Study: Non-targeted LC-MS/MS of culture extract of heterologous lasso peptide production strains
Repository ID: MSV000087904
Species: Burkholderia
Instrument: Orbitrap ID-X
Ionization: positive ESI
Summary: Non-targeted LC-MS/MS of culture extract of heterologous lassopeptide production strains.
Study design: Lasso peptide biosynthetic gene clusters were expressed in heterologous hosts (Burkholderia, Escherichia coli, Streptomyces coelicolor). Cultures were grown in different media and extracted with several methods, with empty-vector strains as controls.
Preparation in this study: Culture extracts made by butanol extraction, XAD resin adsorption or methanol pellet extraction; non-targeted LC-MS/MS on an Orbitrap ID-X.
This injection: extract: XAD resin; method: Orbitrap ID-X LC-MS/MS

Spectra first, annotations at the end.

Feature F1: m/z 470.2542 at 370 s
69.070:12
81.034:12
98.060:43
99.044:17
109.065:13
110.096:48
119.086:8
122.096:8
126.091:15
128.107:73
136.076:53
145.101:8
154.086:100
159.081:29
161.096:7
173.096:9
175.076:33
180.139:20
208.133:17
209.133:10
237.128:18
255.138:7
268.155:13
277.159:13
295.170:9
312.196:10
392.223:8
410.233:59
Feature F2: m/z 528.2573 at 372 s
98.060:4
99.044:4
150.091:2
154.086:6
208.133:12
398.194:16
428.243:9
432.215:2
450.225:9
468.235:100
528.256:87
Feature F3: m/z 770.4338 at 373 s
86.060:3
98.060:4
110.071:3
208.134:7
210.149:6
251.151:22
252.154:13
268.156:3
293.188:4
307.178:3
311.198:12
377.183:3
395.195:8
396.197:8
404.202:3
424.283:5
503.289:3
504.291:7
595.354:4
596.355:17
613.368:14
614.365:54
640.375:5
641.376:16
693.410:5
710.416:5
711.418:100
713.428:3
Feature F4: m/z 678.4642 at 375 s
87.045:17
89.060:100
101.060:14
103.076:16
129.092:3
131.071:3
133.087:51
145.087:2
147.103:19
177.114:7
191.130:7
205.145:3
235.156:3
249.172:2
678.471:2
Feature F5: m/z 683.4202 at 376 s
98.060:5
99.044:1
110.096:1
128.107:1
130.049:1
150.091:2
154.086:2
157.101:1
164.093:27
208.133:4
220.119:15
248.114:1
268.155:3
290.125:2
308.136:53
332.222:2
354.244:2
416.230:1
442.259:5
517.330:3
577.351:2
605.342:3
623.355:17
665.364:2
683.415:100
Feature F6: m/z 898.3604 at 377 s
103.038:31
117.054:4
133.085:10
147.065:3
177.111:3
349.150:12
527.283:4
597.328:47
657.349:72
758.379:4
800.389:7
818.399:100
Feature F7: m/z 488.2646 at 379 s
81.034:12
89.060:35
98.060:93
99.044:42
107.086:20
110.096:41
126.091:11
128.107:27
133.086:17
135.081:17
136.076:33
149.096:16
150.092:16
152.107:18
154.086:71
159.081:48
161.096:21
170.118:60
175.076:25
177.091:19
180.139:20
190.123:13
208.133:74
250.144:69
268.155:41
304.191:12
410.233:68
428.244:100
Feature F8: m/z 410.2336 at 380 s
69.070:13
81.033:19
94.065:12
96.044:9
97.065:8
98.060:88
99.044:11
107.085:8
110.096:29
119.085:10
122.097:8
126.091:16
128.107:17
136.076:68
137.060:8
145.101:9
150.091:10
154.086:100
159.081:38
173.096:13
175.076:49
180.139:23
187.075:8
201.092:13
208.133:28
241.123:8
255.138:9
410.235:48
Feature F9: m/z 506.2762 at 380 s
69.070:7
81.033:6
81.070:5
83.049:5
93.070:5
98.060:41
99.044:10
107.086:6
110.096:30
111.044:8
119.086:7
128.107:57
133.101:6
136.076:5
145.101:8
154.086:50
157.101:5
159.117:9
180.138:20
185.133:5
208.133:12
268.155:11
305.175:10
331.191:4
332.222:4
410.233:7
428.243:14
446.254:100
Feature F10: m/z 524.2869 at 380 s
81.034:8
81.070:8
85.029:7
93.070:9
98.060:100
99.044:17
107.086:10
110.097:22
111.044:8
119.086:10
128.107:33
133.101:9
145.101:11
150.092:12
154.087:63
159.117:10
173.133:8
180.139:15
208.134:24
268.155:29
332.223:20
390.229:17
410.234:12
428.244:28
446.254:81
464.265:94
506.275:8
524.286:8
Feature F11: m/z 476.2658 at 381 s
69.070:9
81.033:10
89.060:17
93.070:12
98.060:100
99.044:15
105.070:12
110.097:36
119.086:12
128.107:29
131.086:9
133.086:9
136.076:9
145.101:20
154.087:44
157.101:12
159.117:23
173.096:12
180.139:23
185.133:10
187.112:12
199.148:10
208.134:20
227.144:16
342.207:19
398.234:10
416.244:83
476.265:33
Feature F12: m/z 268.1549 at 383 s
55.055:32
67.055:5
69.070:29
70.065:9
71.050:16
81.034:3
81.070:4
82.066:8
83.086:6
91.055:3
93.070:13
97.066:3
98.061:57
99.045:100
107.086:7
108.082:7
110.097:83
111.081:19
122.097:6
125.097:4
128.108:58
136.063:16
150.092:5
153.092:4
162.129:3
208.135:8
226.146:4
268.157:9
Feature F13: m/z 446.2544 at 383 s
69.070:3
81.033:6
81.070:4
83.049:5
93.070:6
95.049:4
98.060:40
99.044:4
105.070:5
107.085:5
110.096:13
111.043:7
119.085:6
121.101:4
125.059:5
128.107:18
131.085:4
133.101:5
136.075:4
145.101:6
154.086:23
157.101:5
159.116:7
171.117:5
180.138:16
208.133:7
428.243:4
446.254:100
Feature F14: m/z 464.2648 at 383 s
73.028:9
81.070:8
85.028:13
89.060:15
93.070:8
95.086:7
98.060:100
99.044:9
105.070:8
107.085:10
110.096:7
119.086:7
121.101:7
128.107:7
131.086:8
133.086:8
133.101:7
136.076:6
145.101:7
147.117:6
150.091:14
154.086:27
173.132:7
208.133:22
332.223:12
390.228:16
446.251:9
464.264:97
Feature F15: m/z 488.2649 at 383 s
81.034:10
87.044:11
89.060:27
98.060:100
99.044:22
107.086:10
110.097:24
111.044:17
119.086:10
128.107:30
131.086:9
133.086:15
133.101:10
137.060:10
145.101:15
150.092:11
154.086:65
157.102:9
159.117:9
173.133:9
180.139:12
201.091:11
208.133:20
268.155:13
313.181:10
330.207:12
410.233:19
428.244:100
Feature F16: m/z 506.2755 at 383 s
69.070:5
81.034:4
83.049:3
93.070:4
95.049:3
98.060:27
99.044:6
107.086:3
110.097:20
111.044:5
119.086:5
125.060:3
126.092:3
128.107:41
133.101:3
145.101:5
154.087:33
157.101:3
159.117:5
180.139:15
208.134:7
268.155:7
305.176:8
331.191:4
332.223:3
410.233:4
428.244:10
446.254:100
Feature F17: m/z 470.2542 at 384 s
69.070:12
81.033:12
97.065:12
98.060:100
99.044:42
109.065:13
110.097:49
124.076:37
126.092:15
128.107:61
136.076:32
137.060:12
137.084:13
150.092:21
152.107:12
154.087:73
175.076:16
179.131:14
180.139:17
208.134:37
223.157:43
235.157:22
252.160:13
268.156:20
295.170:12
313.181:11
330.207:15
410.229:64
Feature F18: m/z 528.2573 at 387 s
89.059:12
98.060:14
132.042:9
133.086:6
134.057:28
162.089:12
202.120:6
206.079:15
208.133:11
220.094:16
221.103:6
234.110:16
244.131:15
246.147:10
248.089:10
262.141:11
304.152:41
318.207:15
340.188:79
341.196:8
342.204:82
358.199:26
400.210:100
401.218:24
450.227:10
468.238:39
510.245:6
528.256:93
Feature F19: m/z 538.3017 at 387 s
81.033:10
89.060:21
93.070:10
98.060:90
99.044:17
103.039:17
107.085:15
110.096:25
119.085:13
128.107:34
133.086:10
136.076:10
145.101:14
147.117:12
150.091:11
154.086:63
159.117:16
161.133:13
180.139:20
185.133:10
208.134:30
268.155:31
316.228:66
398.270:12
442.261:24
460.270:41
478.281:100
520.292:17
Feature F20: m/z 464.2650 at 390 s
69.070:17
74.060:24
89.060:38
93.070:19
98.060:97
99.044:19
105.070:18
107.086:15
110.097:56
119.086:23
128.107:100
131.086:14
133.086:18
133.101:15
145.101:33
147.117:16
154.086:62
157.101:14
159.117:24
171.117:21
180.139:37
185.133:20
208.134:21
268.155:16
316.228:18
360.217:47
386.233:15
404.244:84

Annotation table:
F1 (470.2542): Ion formula C27H36NO6+; adduct and structure open.
Peak assignments: 69.070 C5H9+; 81.034 C5H5O+; 98.060 C5H8NO+; 99.044 C5H7O2+; 109.065 C7H9O+; 110.096 C7H12N+; 119.086 C9H11+; 122.096 C8H12N+; 126.091 C7H12NO+; 128.107 C7H14NO+; 136.076 C8H10NO+; 145.101 C11H13+; 154.086 C8H12NO2+; 159.081 C11H11O+; 161.096 C11H13O+; 173.096 C12H13O+; 175.076 C11H11O2+; 180.139 C11H18NO+; 208.133 C12H18NO2+; 209.133 C16H17+; 237.128 C17H17O+; 255.138 C17H19O2+; 268.155 C14H22NO4+; 277.159 C20H21O+; 295.170 C20H23O2+; 312.196 C20H26NO2+; 392.223 C25H30NO3+ (loss of C2H6O3); 410.233 C25H32NO4+ (loss of C2H4O2)
F2 (528.2573): Likely formula C27H39NO8 ([M+Na]+, ion C27H39NNaO8+). Likely class: Fatty Acyls.
Peak assignments: 98.060 C5H8NO+; 154.086 C8H12NO2+; 208.133 C12H18NO2+; 398.194 C21H29NNaO5+; 428.243 C25H34NO5+; 450.225 C25H33NNaO5+ (loss of C2H6O3); 468.235 C25H35NNaO6+ (loss of C2H4O2); 528.256 precursor
Structure candidates for C27H39NO8 [M+Na]+, most likely first: CC(=O)OC(C)C=CC(=O)NC1CC(C)C(CC=C(C)C=CC2OC(C)(O)CC3(CO3)C2=O)OC1C (in silico): 14%; CC(=O)OC(C)C=CC(=O)NC1CC(C)C(CC=C(C)C=CC2OC(CC=O)CC3(CO3)O2)OC1C: 5%; CC(=O)OC(C)C=CC(=O)NC1CC(C)C(CC=C(C)C=CC2OC(C)=C(O)C3(CO3)C2O)OC1C (in silico): 3%; not listed: 78%
F3 (770.4338): Unknown.
F4 (678.4642): Likely formula C31H64O14 ([M+NH4]+, ion C31H68NO14+). Likely class: Organooxygen compounds.
Peak assignments: 87.045 C4H7O2+; 89.060 C4H9O2+; 101.060 C5H9O2+; 103.076 C5H11O2+; 678.471 precursor
F5 (683.4202): Unassigned.
F6 (898.3604): Not annotated.
F7 (488.2646): Ion formula C27H38NO7+; adduct and structure open.
Peak assignments: 81.034 C5H5O+; 98.060 C5H8NO+; 99.044 C5H7O2+; 107.086 C8H11+; 110.096 C7H12N+; 126.091 C7H12NO+; 128.107 C7H14NO+; 135.081 C9H11O+; 136.076 C8H10NO+; 149.096 C10H13O+; 150.092 C9H12NO+; 152.107 C9H14NO+; 154.086 C8H12NO2+; 159.081 C11H11O+; 161.096 C11H13O+; 170.118 C9H16NO2+; 175.076 C11H11O2+; 177.091 C11H13O2+; 180.139 C11H18NO+; 190.123 C12H16NO+; 208.133 C12H18NO2+; 250.144 C14H20NO3+; 268.155 C14H22NO4+; 304.191 C18H26NO3+; 410.233 C25H32NO4+ (loss of C2H6O3); 428.244 C25H34NO5+ (loss of C2H4O2)
F8 (410.2336): Level 4: C25H32NO4+. Possibly an in-source product of F7.
Peak assignments: 69.070 C5H9+; 81.033 C5H5O+; 94.065 C6H8N+; 96.044 C5H6NO+; 97.065 C6H9O+; 98.060 C5H8NO+; 99.044 C5H7O2+; 107.085 C8H11+; 110.096 C7H12N+; 119.085 C9H11+; 122.097 C8H12N+; 126.091 C7H12NO+; 128.107 C7H14NO+; 136.076 C8H10NO+; 137.060 C8H9O2+; 145.101 C11H13+; 150.091 C9H12NO+; 154.086 C8H12NO2+; 159.081 C11H11O+; 173.096 C12H13O+; 175.076 C11H11O2+; 180.139 C11H18NO+; 187.075 C12H11O2+; 201.092 C13H13O2+; 208.133 C12H18NO2+; 241.123 C16H17O2+; 255.138 C17H19O2+; 410.235 precursor
F9 (506.2762): Likely formula C27H39NO8 ([M+H]+, ion C27H40NO8+).
Peak assignments: 69.070 C5H9+; 81.033 C5H5O+; 81.070 C6H9+; 83.049 C5H7O+; 93.070 C7H9+; 98.060 C5H8NO+; 99.044 C5H7O2+; 107.086 C8H11+; 110.096 C7H12N+; 111.044 C6H7O2+; 119.086 C9H11+; 128.107 C7H14NO+; 136.076 C8H10NO+; 145.101 C11H13+; 154.086 C8H12NO2+; 157.101 C12H13+; 159.117 C12H15+; 180.138 C11H18NO+; 185.133 C14H17+; 208.133 C12H18NO2+; 268.155 C14H22NO4+; 305.175 C18H25O4+; 331.191 C20H27O4+; 332.222 C20H30NO3+; 410.233 C25H32NO4+ (loss of C2H8O4); 428.243 C25H34NO5+ (loss of C2H6O3); 446.254 C25H36NO6+ (loss of C2H4O2)
F10 (524.2869): Likely formula C27H41NO9 ([M+H]+, ion C27H42NO9+).
Peak assignments: 81.034 C5H5O+; 81.070 C6H9+; 85.029 C4H5O2+; 93.070 C7H9+; 98.060 C5H8NO+; 99.044 C5H7O2+; 107.086 C8H11+; 110.097 C7H12N+; 111.044 C6H7O2+; 119.086 C9H11+; 128.107 C7H14NO+; 145.101 C11H13+; 150.092 C9H12NO+; 154.087 C8H12NO2+; 159.117 C12H15+; 173.133 C13H17+; 180.139 C11H18NO+; 208.134 C12H18NO2+; 268.155 C14H22NO4+; 332.223 C20H30NO3+; 390.229 C22H32NO5+; 410.234 C25H32NO4+; 428.244 C25H34NO5+ (loss of C2H8O4); 446.254 C25H36NO6+ (loss of C2H6O3); 464.265 C25H38NO7+ (loss of C2H4O2); 506.275 C27H40NO8+ (loss of H2O); 524.286 precursor
Structure candidates, most likely first: CC(=O)OC(C)C=CC(=O)NC1CC(C)C(CC=C(C)C=CC2OC(C)(O)C(O)C3(CO3)C2O)OC1C as [M+H]+: 18%; CC(=O)OC(C)C=CC(=O)NC1CC(C)C(CC=C(C)C=CC2OC(C)(O)C(O)C(O)(CO)C2O)OC1C as [M+H-H2O]+: 9%; not listed: 73%
F11 (476.2658): Ion formula C26H38NO7+; adduct and structure open. Possibly formed in the source.
Peak assignments: 69.070 C5H9+; 81.033 C5H5O+; 93.070 C7H9+; 98.060 C5H8NO+; 99.044 C5H7O2+; 105.070 C8H9+; 110.097 C7H12N+; 119.086 C9H11+; 128.107 C7H14NO+; 131.086 C10H11+; 136.076 C8H10NO+; 145.101 C11H13+; 154.087 C8H12NO2+; 157.101 C12H13+; 159.117 C12H15+; 173.096 C12H13O+; 180.139 C11H18NO+; 185.133 C14H17+; 187.112 C13H15O+; 199.148 C15H19+; 208.134 C12H18NO2+; 227.144 C16H19O+; 342.207 C21H28NO3+; 398.234 C24H32NO4+ (loss of C2H6O3); 416.244 C24H34NO5+ (loss of C2H4O2); 476.265 precursor
F12 (268.1549): Ion formula C14H22NO4+; adduct and structure open. Possibly formed in the source.
Peak assignments: 55.055 C4H7+; 67.055 C5H7+; 69.070 C5H9+; 70.065 C4H8N+; 71.050 C4H7O+; 81.070 C6H9+; 82.066 C5H8N+; 83.086 C6H11+; 93.070 C7H9+; 98.061 C5H8NO+; 99.045 C5H7O2+; 107.086 C8H11+; 108.082 C7H10N+; 110.097 C7H12N+; 111.081 C7H11O+; 122.097 C8H12N+; 125.097 C8H13O+; 128.108 C7H14NO+; 150.092 C9H12NO+; 153.092 C9H13O2+; 268.157 precursor
F13 (446.2544): Ion formula C25H36NO6+; adduct and structure open.
Peak assignments: 69.070 C5H9+; 81.033 C5H5O+; 81.070 C6H9+; 83.049 C5H7O+; 93.070 C7H9+; 95.049 C6H7O+; 98.060 C5H8NO+; 99.044 C5H7O2+; 105.070 C8H9+; 107.085 C8H11+; 110.096 C7H12N+; 111.043 C6H7O2+; 119.085 C9H11+; 121.101 C9H13+; 125.059 C7H9O2+; 128.107 C7H14NO+; 131.085 C10H11+; 136.075 C8H10NO+; 145.101 C11H13+; 154.086 C8H12NO2+; 157.101 C12H13+; 159.116 C12H15+; 171.117 C13H15+; 180.138 C11H18NO+; 208.133 C12H18NO2+; 428.243 C25H34NO5+ (loss of H2O); 446.254 precursor
F14 (464.2648): Ion formula C25H38NO7+; adduct and structure open.
Peak assignments: 73.028 C3H5O2+; 81.070 C6H9+; 85.028 C4H5O2+; 93.070 C7H9+; 95.086 C7H11+; 98.060 C5H8NO+; 99.044 C5H7O2+; 105.070 C8H9+; 107.085 C8H11+; 110.096 C7H12N+; 119.086 C9H11+; 121.101 C9H13+; 128.107 C7H14NO+; 131.086 C10H11+; 136.076 C8H10NO+; 145.101 C11H13+; 147.117 C11H15+; 150.091 C9H12NO+; 154.086 C8H12NO2+; 173.132 C13H17+; 208.133 C12H18NO2+; 332.223 C20H30NO3+; 390.228 C22H32NO5+ (loss of C3H6O2); 464.264 precursor
F15 (488.2649): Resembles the [M+H-2H2O]+ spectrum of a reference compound (CC(=O)OC(C)C=CC(=O)NC1CC(C)C(CC=C(C)C=CC2OC(C)(O)CC3(CO3)C2O)OC1C, m/z 472.2694); the precursor differs by +O. That gives C27H38NO7+. The link is tentative.
Peak assignments: 81.034 C5H5O+; 87.044 C4H7O2+; 98.060 C5H8NO+; 99.044 C5H7O2+; 110.097 C7H12N+; 111.044 C6H7O2+; 119.086 C9H11+; 128.107 C7H14NO+; 131.086 C10H11+; 137.060 C8H9O2+; 145.101 C11H13+; 154.086 C8H12NO2+; 157.102 C12H13+; 180.139 C11H18NO+; 201.091 C13H13O2+; 208.133 C12H18NO2+; 268.155 C14H22NO4+; 313.181 C20H25O3+; 330.207 C20H28NO3+; 410.233 C25H32NO4+ (loss of C2H6O3); 428.244 C25H34NO5+ (loss of C2H4O2)
F16 (506.2755): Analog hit: a known compound | CC(=O)OC(C)C=CC(=O)NC1CC(C)C(CC=C(C)C=CC2OC(C)(O)CC3(CO3)C2O)OC1C | [M+H-2H2O]+ | delta +34.0055 | +H2O2. Ion formula C27H40NO8+. Treat the relationship as a lead only.
Peak assignments: 69.070 C5H9+; 81.034 C5H5O+; 93.070 C7H9+; 95.049 C6H7O+; 98.060 C5H8NO+; 99.044 C5H7O2+; 110.097 C7H12N+; 119.086 C9H11+; 125.060 C7H9O2+; 126.092 C7H12NO+; 128.107 C7H14NO+; 145.101 C11H13+; 154.087 C8H12NO2+; 157.101 C12H13+; 180.139 C11H18NO+; 208.134 C12H18NO2+; 268.155 C14H22NO4+; 331.191 C20H27O4+; 332.223 C20H30NO3+; 428.244 C25H34NO5+ (loss of C2H6O3); 446.254 C25H36NO6+ (loss of C2H4O2)
F17 (470.2542): Ion formula C27H36NO6+; adduct and structure open.
Peak assignments: 69.070 C5H9+; 81.033 C5H5O+; 97.065 C6H9O+; 98.060 C5H8NO+; 99.044 C5H7O2+; 109.065 C7H9O+; 110.097 C7H12N+; 124.076 C7H10NO+; 126.092 C7H12NO+; 128.107 C7H14NO+; 136.076 C8H10NO+; 137.060 C8H9O2+; 137.084 C8H11NO+•; 150.092 C9H12NO+; 152.107 C9H14NO+; 154.087 C8H12NO2+; 175.076 C11H11O2+; 179.131 C11H17NO+•; 180.139 C11H18NO+; 208.134 C12H18NO2+; 223.157 C13H21NO2+•; 235.157 C14H21NO2+•; 252.160 C14H22NO3+; 268.156 C14H22NO4+; 295.170 C20H23O2+; 313.181 C20H25O3+; 330.207 C20H28NO3+
F18 (528.2573): Likely formula C27H39NO8 ([M+Na]+, ion C27H39NNaO8+).
Peak assignments: 98.060 C5H8NO+; 132.042 C6H7NNaO+; 134.057 C6H9NNaO+; 162.089 C8H13NNaO+; 202.120 C11H17NNaO+; 206.079 C9H13NNaO3+; 208.133 C12H18NO2+; 220.094 C10H15NNaO3+; 221.103 C9H17O6+; 234.110 C11H17NNaO3+; 244.131 C13H19NNaO2+; 246.147 C13H21NNaO2+; 248.089 C11H15NNaO4+; 262.141 C13H21NNaO3+; 304.152 C15H23NNaO4+; 318.207 C19H28NO3+; 340.188 C19H27NNaO3+; 341.196 C18H29O6+; 342.204 C19H29NNaO3+; 358.199 C19H29NNaO4+; 400.210 C21H31NNaO5+; 401.218 C20H33O8+; 510.245 C27H37NNaO7+ (loss of H2O); 528.256 precursor
F19 (538.3017): Ion formula C28H44NO9+; adduct and structure open.
Peak assignments: 81.033 C5H5O+; 89.060 C4H9O2+; 93.070 C7H9+; 98.060 C5H8NO+; 99.044 C5H7O2+; 103.039 C4H7O3+; 107.085 C8H11+; 110.096 C7H12N+; 119.085 C9H11+; 128.107 C7H14NO+; 136.076 C8H10NO+; 145.101 C11H13+; 147.117 C11H15+; 150.091 C9H12NO+; 154.086 C8H12NO2+; 159.117 C12H15+; 161.133 C12H17+; 180.139 C11H18NO+; 185.133 C14H17+; 208.134 C12H18NO2+; 268.155 C14H22NO4+; 316.228 C20H30NO2+; 398.270 C25H36NO3+; 442.261 C26H36NO5+ (loss of C2H8O4); 460.270 C26H38NO6+ (loss of C2H6O3); 478.281 C26H40NO7+ (loss of C2H4O2); 520.292 C28H42NO8+ (loss of H2O)
F20 (464.2650): Likely formula C25H37NO7 ([M+H]+, ion C25H38NO7+).
Peak assignments: 69.070 C5H9+; 74.060 C3H8NO+; 93.070 C7H9+; 98.060 C5H8NO+; 99.044 C5H7O2+; 105.070 C8H9+; 107.086 C8H11+; 110.097 C7H12N+; 119.086 C9H11+; 128.107 C7H14NO+; 131.086 C10H11+; 145.101 C11H13+; 147.117 C11H15+; 154.086 C8H12NO2+; 157.101 C12H13+; 159.117 C12H15+; 171.117 C13H15+; 180.139 C11H18NO+; 185.133 C14H17+; 208.134 C12H18NO2+; 268.155 C14H22NO4+; 316.228 C20H30NO2+; 360.217 C21H30NO4+; 386.233 C23H32NO4+ (loss of C2H6O3); 404.244 C23H34NO5+ (loss of C2H4O2)
